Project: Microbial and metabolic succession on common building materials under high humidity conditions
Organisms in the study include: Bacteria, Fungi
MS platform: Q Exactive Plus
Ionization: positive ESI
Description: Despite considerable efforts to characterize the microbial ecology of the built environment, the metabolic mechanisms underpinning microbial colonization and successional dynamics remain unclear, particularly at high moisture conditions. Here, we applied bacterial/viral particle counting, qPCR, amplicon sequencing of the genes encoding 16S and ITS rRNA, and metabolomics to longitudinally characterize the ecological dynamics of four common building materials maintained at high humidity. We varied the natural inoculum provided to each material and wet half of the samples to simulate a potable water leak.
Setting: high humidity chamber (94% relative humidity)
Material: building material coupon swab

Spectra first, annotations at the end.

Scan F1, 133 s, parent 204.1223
[60.045] 6 [C2H6NO+ (loss of C7H12O3)]; [60.081] 15 [C3H10N+ (loss of C6H8O4)]; [85.029] 100 [C4H5O2+ (loss of C5H13NO2)]; [138.054] 11 [C7H8NO2+ (loss of C2H10O2)];
[144.065] 4 [C6H10NO3+ (loss of C3H8O)]; [145.049] 9 [C6H9O4+ (loss of C3H9N)]; [149.023] 22; [158.036] 5;
[186.031] 10; [204.122] 52 [precursor]
Scan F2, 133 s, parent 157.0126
[68.998] 62 [C3HO2+ (loss of C3H4O3)]; [69.070] 31; [81.070] 13; [93.070] 18;
[97.065] 21; [111.008] 75 [C5H3O3+ (loss of CH2O2)]; [111.081] 12; [139.002] 100;
[139.075] 18; [139.111] 15
Scan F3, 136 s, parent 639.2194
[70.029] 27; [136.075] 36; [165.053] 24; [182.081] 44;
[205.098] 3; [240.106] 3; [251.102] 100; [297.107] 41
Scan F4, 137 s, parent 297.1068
[70.029] 43 [C3H4NO+]; [119.049] 7 [C8H7O+ (loss of C5H10N2O5)]; [123.044] 8 [C7H7O2+ (loss of C6H10N2O4)]; [136.075] 100 [C8H10NO+ (loss of C5H7NO5)];
[147.044] 10 [C9H7O2+ (loss of C4H10N2O4)]; [164.093] 7; [165.054] 61 [C9H9O3+ (loss of C4H8N2O3)]; [182.081] 35 [C9H12NO3+ (loss of C4H5NO3)];
[205.096] 8 [C11H13N2O2+ (loss of C2H4O4)]; [251.102] 38 [C12H15N2O4+ (loss of CH2O2)]
Scan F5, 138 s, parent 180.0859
[57.071] 29 [C4H9+ (loss of C2H5NO5)]; [69.034] 25 [C4H5O+ (loss of C2H9NO4)]; [85.029] 69 [C4H5O2+ (loss of C2H9NO3)]; [89.060] 100 [C4H9O2+ (loss of C2H5NO3)];
[105.034] 31; [107.070] 49 [C4H11O3+ (loss of C2H3NO2)]; [127.039] 35 [C6H7O3+ (loss of 2 H2O + NH3)]; [152.070] 45;
[162.075] 19 [C6H12NO4+ (loss of H2O)]; [163.132] 37
Scan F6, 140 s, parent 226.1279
[61.029] 39 [C2H5O2+ (loss of C6H15NO4)]; [69.034] 11 [C4H5O+ (loss of C4H15NO5)]; [85.029] 100 [C4H5O2+ (loss of C4H15NO4)]; [87.045] 22 [C4H7O2+ (loss of C4H13NO4)];
[91.040] 30 [C3H7O3+ (loss of C5H13NO3)]; [97.028] 41 [C5H5O2+ (loss of C3H15NO4)]; [103.039] 24 [C4H7O3+ (loss of C4H13NO3)]; [127.039] 21 [C6H7O3+ (loss of C2H13NO3)];
[145.050] 21 [C6H9O4+ (loss of C2H11NO2)]; [167.071] 25
Scan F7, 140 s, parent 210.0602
[111.008] 25 [C5H3O3+ (loss of CH9NO4)]; [129.018] 100 [C5H5O4+ (loss of CH7NO3)]; [139.002] 53; [147.028] 11 [C5H7O5+ (loss of CH5NO2)];
[157.013] 28 [C6H5O5+ (loss of 2 H2O + NH3)]; [175.023] 6 [C6H7O6+ (loss of H2O + NH3)]
Scan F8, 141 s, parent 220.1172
[72.045] 21 [C3H6NO+ (loss of C6H12O4)]; [85.065] 4 [C5H9O+ (loss of C4H9NO4)]; [90.055] 100 [C3H8NO2+ (loss of C6H10O3)]; [116.034] 19 [C4H6NO3+ (piece *C(=O)NCCC(=O)O)];
[124.076] 9 [C7H10NO+ (loss of C2H8O4)]; [167.033] 9; [175.087] 5; [184.097] 42 [C9H14NO3+ (loss of 2 H2O)];
[202.107] 46 [C9H16NO4+ (loss of H2O)]; [220.117] 24 [precursor]

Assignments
F1 (204.1223): Ion formula C9H18NO4+; adduct and structure open.
Structure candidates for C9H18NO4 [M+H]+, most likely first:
  Acetylcarnitine, CC(=O)OC(CC(=O)O)C[N+](C)(C)C: 17%
  not listed: 83%
F2 (157.0126): Ion formula C6H5O5+; adduct and structure open. May be an in-source fragment.
F3 (639.2194): Unknown.
F4 (297.1068): Ion formula C13H17N2O6+; adduct and structure open.
F5 (180.0859): Ion formula C6H14NO5+; adduct and structure open.
F6 (226.1279): Ion C8H20NO6+, likely [M+NH4]+ of C8H16O6; structure open.
Structure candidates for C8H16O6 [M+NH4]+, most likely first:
  Eleutheroside C, CCOC1OC(CO)C(O)C(O)C1O: 44%
  Ethyl beta-d-galactofuranoside, CCOC1OC(C(O)CO)C(O)C1O: 5%
  not listed: 51%
F7 (210.0602): Neutral formula C6H8O7 ([M+NH4]+); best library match Citric acid, SMILES O=C(O)CC(O)(CC(=O)O)C(=O)O.
F8 (220.1172): [M+H]+ of pantothenic acid (C9H17NO5); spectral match. CC(C)(CO)C(O)C(=O)NCCC(=O)O
